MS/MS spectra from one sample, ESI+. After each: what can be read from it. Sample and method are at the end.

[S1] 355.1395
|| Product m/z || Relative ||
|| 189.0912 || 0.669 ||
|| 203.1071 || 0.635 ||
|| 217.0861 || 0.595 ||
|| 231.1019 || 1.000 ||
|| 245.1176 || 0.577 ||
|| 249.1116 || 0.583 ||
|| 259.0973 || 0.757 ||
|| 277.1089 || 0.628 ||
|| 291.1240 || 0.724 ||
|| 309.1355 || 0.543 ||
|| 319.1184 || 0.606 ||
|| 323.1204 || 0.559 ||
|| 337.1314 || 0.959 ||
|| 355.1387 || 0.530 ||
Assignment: C17H23O8+; most likely C17H22O8 as [M+H]+. No structure assigned. RT = 4.7 min.
Peak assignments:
  189.0912 C12H13O2+ loss of C5H10O6
  203.1071 C13H15O2+ loss of C4H8O6
  217.0861 C13H13O3+ loss of C4H10O5
  231.1019 C14H15O3+ loss of C3H8O5
  245.1176 C15H17O3+ loss of C2H6O5
  249.1116 C14H17O4+ loss of C3H6O4
  259.0973 C15H15O4+ loss of C2H8O4
  291.1240 C16H19O5+ loss of CH2O2 + H2O
  319.1184 C17H19O6+ loss of 2 H2O
  355.1387 C17H23O8+ precursor

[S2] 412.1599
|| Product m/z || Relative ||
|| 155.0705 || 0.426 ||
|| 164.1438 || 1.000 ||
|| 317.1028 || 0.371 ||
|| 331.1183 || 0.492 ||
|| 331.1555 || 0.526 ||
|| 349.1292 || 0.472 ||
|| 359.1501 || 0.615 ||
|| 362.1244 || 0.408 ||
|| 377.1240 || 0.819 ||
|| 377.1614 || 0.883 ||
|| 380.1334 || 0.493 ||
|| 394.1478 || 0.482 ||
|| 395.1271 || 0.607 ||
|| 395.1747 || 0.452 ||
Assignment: Composition C19H26NO9+; not identified further. This ion alone may not settle the call. RT = 4.7 min.
Peak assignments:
  155.0705 C8H11O3+
  164.1438 C11H18N+
  317.1028 C17H17O6+ loss of C2H9NO3
  331.1183 C18H19O6+ loss of CH7NO3
  349.1292 C18H21O7+ loss of CH5NO2
  362.1244 C18H20NO7+ loss of CH6O2
  377.1240 C19H21O8+ loss of H2O + NH3

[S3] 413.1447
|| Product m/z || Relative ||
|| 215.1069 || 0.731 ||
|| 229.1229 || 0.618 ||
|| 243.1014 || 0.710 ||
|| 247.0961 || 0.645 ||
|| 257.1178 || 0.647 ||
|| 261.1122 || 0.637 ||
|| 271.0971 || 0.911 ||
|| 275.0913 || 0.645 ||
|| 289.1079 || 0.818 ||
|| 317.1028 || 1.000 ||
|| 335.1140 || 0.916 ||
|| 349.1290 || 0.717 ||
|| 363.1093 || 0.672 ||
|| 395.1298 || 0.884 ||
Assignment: C19H25O10+; most likely C19H24O10 as [M+H]+. No structure assigned. RT = 4.8 min.
Peak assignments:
  215.1069 C14H15O2+ loss of C5H10O8
  229.1229 C15H17O2+ loss of C4H8O8
  243.1014 C15H15O3+ loss of C4H10O7
  247.0961 C14H15O4+ loss of C5H10O6
  257.1178 C16H17O3+ loss of C3H8O7
  261.1122 C15H17O4+ loss of C4H8O6
  271.0971 C16H15O4+ loss of C3H10O6
  275.0913 C15H15O5+ loss of C4H10O5
  289.1079 C16H17O5+ loss of C3H8O5
  317.1028 C17H17O6+ loss of C2H8O4
  335.1140 C17H19O7+ loss of C2H6O3
  349.1290 C18H21O7+ loss of CH2O2 + H2O

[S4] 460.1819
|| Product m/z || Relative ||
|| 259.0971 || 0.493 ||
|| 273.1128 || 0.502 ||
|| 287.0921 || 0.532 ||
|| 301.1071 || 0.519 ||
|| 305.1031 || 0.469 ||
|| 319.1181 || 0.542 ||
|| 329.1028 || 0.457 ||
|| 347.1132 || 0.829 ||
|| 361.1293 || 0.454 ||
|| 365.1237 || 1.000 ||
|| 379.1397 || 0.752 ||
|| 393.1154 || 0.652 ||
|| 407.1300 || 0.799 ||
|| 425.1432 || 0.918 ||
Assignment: C20H30NO11+; most likely C20H26O11 as [M+NH4]+. No structure assigned. RT = 4.8 min.
Peak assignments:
  301.1071 C17H17O5+ loss of C3H13NO6
  319.1181 C17H19O6+ loss of C3H11NO5
  329.1028 C18H17O6+ loss of C2H13NO5
  347.1132 C18H19O7+ loss of C2H11NO4
  361.1293 C19H21O7+ loss of CH9NO4
  365.1237 C18H21O8+ loss of C2H9NO3
  379.1397 C19H23O8+ loss of CH7NO3

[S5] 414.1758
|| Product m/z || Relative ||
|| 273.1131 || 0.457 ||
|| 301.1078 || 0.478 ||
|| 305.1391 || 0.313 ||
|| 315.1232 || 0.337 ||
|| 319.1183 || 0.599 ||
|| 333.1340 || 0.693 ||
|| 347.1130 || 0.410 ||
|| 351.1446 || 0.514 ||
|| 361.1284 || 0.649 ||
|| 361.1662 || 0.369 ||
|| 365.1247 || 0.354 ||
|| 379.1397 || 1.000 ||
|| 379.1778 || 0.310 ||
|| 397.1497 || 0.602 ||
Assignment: Composition C19H28NO9+; not identified further. RT = 4.8 min.
Peak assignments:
  273.1131 C16H17O4+ loss of C3H11NO5
  301.1078 C17H17O5+ loss of C2H11NO4
  305.1391 C17H21O5+ loss of C2H7NO4
  315.1232 C18H19O5+ loss of CH9NO4
  319.1183 C17H19O6+ loss of C2H9NO3
  333.1340 C18H21O6+ loss of CH7NO3
  347.1130 C18H19O7+ loss of CH9NO2
  351.1446 C18H23O7+ loss of CH5NO2
  361.1284 C19H21O7+ loss of 2 H2O + NH3
  365.1247 C18H21O8+ loss of CH7NO
  379.1397 C19H23O8+ loss of H2O + NH3
  397.1497 C19H25O9+ loss of NH3

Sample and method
Source given for the study: environmental samples
Acquired on: Q Exactive
Preparation in this study: Seawater acidified, solid phase extraction on PPL cartridges, eluted with 100% methanol; reverse phase C18 LC-MS on Q Exactive, positive electrospray.
Material: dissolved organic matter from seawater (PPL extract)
Extract: solid phase extraction (PPL), methanol
Method: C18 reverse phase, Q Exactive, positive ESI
Study: Lab ETNP 2017 and 2018
Accession: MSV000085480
